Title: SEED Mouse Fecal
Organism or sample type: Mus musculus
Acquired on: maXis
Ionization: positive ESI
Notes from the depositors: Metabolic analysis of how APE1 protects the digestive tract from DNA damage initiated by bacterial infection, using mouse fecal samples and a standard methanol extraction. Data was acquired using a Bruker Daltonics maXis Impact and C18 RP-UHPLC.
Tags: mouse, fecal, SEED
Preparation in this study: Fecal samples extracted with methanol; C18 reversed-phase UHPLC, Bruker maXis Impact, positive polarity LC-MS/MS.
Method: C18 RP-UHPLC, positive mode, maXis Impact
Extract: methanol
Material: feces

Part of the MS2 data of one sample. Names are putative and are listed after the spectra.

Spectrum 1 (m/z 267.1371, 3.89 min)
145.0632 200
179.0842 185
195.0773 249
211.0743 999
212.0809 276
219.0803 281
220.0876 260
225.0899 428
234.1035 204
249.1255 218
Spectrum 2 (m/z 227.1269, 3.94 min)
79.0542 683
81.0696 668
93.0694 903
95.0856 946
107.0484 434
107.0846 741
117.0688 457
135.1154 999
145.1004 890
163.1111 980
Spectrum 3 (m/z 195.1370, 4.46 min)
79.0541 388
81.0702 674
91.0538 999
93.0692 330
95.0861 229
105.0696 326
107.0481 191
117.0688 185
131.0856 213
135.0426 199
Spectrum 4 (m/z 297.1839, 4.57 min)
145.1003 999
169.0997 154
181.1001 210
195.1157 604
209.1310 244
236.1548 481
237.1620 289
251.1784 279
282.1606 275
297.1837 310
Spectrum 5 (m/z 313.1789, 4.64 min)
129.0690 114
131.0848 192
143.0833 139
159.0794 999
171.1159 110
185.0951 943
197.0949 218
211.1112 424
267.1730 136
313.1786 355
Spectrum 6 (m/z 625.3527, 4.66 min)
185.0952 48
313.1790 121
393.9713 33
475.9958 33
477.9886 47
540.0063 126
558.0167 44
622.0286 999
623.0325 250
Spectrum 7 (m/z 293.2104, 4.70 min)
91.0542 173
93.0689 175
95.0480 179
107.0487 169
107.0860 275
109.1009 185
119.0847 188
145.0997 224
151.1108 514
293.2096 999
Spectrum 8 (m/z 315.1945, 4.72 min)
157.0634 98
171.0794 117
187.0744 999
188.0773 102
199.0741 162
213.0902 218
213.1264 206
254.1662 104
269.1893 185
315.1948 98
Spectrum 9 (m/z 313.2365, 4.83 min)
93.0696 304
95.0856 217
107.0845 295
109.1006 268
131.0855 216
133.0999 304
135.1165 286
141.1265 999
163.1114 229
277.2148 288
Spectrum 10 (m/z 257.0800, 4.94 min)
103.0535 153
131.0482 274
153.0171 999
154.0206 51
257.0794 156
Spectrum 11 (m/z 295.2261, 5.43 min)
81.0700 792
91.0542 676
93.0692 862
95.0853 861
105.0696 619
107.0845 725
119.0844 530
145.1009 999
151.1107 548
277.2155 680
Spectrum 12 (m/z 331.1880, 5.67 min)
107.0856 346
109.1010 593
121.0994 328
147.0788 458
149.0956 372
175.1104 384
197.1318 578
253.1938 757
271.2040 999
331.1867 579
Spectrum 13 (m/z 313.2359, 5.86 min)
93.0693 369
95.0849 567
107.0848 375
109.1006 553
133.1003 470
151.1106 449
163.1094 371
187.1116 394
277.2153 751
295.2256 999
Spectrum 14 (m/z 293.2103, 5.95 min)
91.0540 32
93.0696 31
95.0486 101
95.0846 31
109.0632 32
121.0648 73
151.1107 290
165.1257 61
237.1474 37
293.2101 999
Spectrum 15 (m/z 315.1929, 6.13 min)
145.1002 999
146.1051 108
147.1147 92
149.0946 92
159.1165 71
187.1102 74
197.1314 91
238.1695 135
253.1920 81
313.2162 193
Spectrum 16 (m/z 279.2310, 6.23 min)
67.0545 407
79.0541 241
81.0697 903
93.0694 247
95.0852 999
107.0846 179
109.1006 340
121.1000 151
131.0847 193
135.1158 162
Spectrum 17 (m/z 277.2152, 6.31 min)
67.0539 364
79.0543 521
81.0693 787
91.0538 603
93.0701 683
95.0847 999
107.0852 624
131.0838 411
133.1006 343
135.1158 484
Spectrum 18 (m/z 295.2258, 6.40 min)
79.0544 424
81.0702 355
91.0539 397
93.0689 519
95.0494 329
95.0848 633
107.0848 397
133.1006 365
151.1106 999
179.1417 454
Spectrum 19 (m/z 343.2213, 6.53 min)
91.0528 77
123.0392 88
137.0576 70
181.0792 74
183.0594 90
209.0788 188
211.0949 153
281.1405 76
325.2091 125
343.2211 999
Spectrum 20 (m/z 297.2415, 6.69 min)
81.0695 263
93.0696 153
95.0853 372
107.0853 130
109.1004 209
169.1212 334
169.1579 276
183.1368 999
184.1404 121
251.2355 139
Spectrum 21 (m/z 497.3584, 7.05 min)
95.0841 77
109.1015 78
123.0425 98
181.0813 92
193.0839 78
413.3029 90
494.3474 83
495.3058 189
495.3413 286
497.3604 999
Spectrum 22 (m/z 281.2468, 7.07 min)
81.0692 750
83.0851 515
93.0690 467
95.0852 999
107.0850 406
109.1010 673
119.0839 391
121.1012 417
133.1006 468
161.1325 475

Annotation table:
1 (267.1371): Composition C18H19O2+; not identified further.
Ranked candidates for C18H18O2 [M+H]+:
- Juncusol, C=Cc1c(C)c(O)cc2c1-c1ccc(O)c(C)c1CC2 (11%)
- none of these (89%)
Fragment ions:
- 249.1255 = C18H17O+ loss of H2O
- 225.0899 = C15H13O2+ loss of C3H6
- 220.0876 = C16H12O+•
- 212.0809 = C14H12O2+•
- 211.0743 = C14H11O2+ loss of C4H8
- 179.0842 = C14H11+ loss of C4H8O2
- 145.0632 = C10H9O+
2 (227.1269): Composition C12H19O4+; not identified further. This ion alone may not settle the call. Confidence 0.97.
Fragment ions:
- 163.1111 = C11H15O+ loss of CH2O2 + H2O
- 135.1154 = C10H15+ loss of C2H4O4
- 117.0688 = C9H9+
- 107.0846 = C8H11+
- 107.0484 = C7H7O+
- 95.0856 = C7H11+
- 93.0694 = C7H9+
- 81.0696 = C6H9+
- 79.0542 = C6H7+
3 (195.1370): Composition C12H19O2+; not identified further. Confidence 1.00.
Fragment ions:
- 131.0856 = C10H11+ loss of C2H8O2
- 117.0688 = C9H9+ loss of C3H10O2
- 107.0481 = C7H7O+ loss of C5H12O
- 105.0696 = C8H9+ loss of C4H10O2
- 93.0692 = C7H9+
- 91.0538 = C7H7+
- 81.0702 = C6H9+
- 79.0541 = C6H7+
4 (297.1839): Composition C20H25O2+; not identified further.
Fragment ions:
- 297.1837 = precursor
- 282.1606 = C19H22O2+•
- 251.1784 = C19H23+ loss of CH2O2
- 237.1620 = C18H21+ loss of C2H4O2
- 236.1548 = C18H20+•
- 209.1310 = C16H17+ loss of C4H8O2
- 195.1157 = C15H15+
- 181.1001 = C14H13+
- 169.0997 = C13H13+
5 (313.1789): Composition C20H25O3+; not identified further. Class: Prenol lipids. Confidence 1.00.
Fragment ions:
- 313.1786 = precursor
- 267.1730 = C19H23O+ loss of CH2O2
- 211.1112 = C15H15O+
- 197.0949 = C14H13O+
- 185.0951 = C13H13O+
- 171.1159 = C13H15+
- 159.0794 = C11H11O+
- 131.0848 = C10H11+
- 129.0690 = C10H9+
6 (625.3527): No confident match or formula.
7 (293.2104): Composition C18H29O3+; not identified further. Confidence 1.00.
Fragment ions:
- 293.2096 = precursor
- 151.1108 = C10H15O+
- 119.0847 = C9H11+
- 109.1009 = C8H13+
- 107.0487 = C7H7O+
- 95.0480 = C6H7O+
- 93.0689 = C7H9+
- 91.0542 = C7H7+
8 (315.1945): Composition C20H27O3+; not identified further.
Fragment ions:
- 315.1948 = precursor
- 269.1893 = C19H25O+ loss of CH2O2
- 213.1264 = C15H17O+
- 213.0902 = C14H13O2+
- 199.0741 = C13H11O2+
- 187.0744 = C12H11O2+
- 171.0794 = C12H11O+
- 157.0634 = C11H9O+
9 (313.2365): Composition C18H33O4+; not identified further. Confidence 1.00.
Fragment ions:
- 277.2148 = C18H29O2+ loss of 2 H2O
- 163.1114 = C11H15O+
- 141.1265 = C9H17O+
- 135.1165 = C10H15+
- 131.0855 = C10H11+
- 109.1006 = C8H13+
- 107.0845 = C8H11+
- 95.0856 = C7H11+
- 93.0696 = C7H9+
10 (257.0800): [M+H]+, C15H12O4, O=C1CC(c2ccccc2)Oc2cc(O)cc(O)c21, Pinocembrin [level 2]. Belongs to Flavonoids.
Fragment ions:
- 257.0794 = precursor
- 153.0171 = C7H5O4+
- 131.0482 = C9H7O+
- 103.0535 = C8H7+
11 (295.2261): Composition C18H31O3+; not identified further.
Fragment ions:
- 277.2155 = C18H29O2+ loss of H2O
- 151.1107 = C10H15O+
- 119.0844 = C9H11+
- 107.0845 = C8H11+
- 105.0696 = C8H9+
- 95.0853 = C7H11+
- 93.0692 = C7H9+
- 91.0542 = C7H7+
- 81.0700 = C6H9+
12 (331.1880): Composition C20H27O4+; not identified further. Class: Prenol lipids. Confidence 1.00.
Fragment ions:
- 331.1867 = precursor
- 253.1938 = C19H25+ loss of CH2O4
- 197.1318 = C15H17+
- 175.1104 = C12H15O+
- 149.0956 = C10H13O+
- 147.0788 = C10H11O+
- 109.1010 = C8H13+
- 107.0856 = C8H11+
13 (313.2359): Composition C18H33O4+; not identified further. Confidence 1.00.
Fragment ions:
- 295.2256 = C18H31O3+ loss of H2O
- 277.2153 = C18H29O2+ loss of 2 H2O
- 151.1106 = C10H15O+
- 109.1006 = C8H13+
- 107.0848 = C8H11+
- 95.0849 = C7H11+
- 93.0693 = C7H9+
14 (293.2103): Composition C18H29O3+; not identified further.
Fragment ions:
- 293.2101 = precursor
- 237.1474 = C14H21O3+ loss of C4H8
- 165.1257 = C11H17O+
- 151.1107 = C10H15O+
- 121.0648 = C8H9O+
- 109.0632 = C7H9O+
- 95.0846 = C7H11+
- 95.0486 = C6H7O+
- 93.0696 = C7H9+
- 91.0540 = C7H7+
15 (315.1929): Composition C20H27O3+; not identified further. Confidence 1.00.
Fragment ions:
- 238.1695 = C18H22+•
- 197.1314 = C15H17+
- 187.1102 = C13H15O+
- 159.1165 = C12H15+
- 149.0946 = C10H13O+
16 (279.2310): Composition C18H31O2+; not identified further. Class: Fatty Acyls. Confidence 1.00.
Fragment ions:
- 135.1158 = C10H15+
- 131.0847 = C10H11+
- 109.1006 = C8H13+
- 107.0846 = C8H11+
- 95.0852 = C7H11+
- 93.0694 = C7H9+
- 81.0697 = C6H9+
- 79.0541 = C6H7+
- 67.0545 = C5H7+
17 (277.2152): Composition C18H29O2+; not identified further.
Fragment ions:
- 135.1158 = C10H15+
- 131.0838 = C10H11+
- 107.0852 = C8H11+
- 95.0847 = C7H11+
- 93.0701 = C7H9+
- 91.0538 = C7H7+
- 81.0693 = C6H9+
- 79.0543 = C6H7+
- 67.0539 = C5H7+
18 (295.2258): C18H31O3+; most likely C18H30O3 as [M+H]+. No structure assigned.
Fragment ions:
- 179.1417 = C12H19O+
- 151.1106 = C10H15O+
- 107.0848 = C8H11+
- 95.0848 = C7H11+
- 95.0494 = C6H7O+
- 93.0689 = C7H9+
- 91.0539 = C7H7+
- 81.0702 = C6H9+
- 79.0544 = C6H7+
19 (343.2213): No annotation.
20 (297.2415): Best ion formula, uncertain: C18H33O3+. Confidence 0.90.
Fragment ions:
- 251.2355 = C17H31O+ loss of CH2O2
- 183.1368 = C11H19O2+
- 169.1579 = C11H21O+
- 169.1212 = C10H17O2+
- 109.1004 = C8H13+
- 107.0853 = C8H11+
- 95.0853 = C7H11+
- 93.0696 = C7H9+
- 81.0695 = C6H9+
21 (497.3584): Unassigned.
22 (281.2468): Composition C18H33O2+; not identified further. Class: Fatty Acyls.
Fragment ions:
- 119.0839 = C9H11+
- 109.1010 = C8H13+
- 107.0850 = C8H11+
- 95.0852 = C7H11+
- 93.0690 = C7H9+
- 83.0851 = C6H11+
- 81.0692 = C6H9+
